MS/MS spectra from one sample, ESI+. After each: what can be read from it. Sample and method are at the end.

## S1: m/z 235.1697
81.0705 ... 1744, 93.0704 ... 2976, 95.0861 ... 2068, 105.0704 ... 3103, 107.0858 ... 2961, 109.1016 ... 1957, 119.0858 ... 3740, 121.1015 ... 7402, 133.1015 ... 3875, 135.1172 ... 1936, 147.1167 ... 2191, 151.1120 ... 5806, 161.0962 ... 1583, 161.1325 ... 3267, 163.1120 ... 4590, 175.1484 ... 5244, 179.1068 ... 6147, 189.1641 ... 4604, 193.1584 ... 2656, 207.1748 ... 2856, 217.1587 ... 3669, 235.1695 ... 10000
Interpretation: Composition C15H23O2+; not identified further. Retention 6.1 min.

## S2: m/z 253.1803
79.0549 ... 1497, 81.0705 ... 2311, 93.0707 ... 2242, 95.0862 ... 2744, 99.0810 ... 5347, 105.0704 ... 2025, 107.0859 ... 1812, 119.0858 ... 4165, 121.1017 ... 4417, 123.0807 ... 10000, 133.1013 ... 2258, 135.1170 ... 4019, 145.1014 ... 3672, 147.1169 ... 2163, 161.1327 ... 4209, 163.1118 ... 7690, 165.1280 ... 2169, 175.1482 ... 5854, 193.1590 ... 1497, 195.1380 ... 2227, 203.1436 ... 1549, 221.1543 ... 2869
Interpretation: C15H25O3+; most likely C15H24O3 as [M+H]+. No structure assigned. Retention 6.2 min.

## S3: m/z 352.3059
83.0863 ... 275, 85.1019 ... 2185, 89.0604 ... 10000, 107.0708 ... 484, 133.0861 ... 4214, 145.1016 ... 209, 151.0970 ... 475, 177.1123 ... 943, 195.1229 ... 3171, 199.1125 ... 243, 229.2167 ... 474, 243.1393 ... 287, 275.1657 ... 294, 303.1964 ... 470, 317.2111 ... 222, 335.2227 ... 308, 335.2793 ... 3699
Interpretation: C18H42NO5+; most likely C18H38O5 as [M+NH4]+. No structure assigned. Likely class: Organooxygen compounds. Retention 6.1 min.
Chance of each structure for C18H38O5 [M+NH4]+: 2-[2-[2-(2-decoxyethoxy)ethoxy]ethoxy]ethanol, CCCCCCCCCCOCCOCCOCCOCCO: 37% | 2-[2-[2-[2-(8-methylnonoxy)ethoxy]ethoxy]ethoxy]ethanol, CC(C)CCCCCCCOCCOCCOCCOCCO: 5% | something else: 58%

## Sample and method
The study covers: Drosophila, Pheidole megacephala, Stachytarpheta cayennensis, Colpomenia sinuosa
MS platform: Q Exactive
Sample metadata: material: seawater dissolved organic matter; extract: methanol (100%); method: C18 reverse phase, positive mode, Q Exactive; latitude and longitude as deposited: 21.64 N, 158.06 W
Dataset: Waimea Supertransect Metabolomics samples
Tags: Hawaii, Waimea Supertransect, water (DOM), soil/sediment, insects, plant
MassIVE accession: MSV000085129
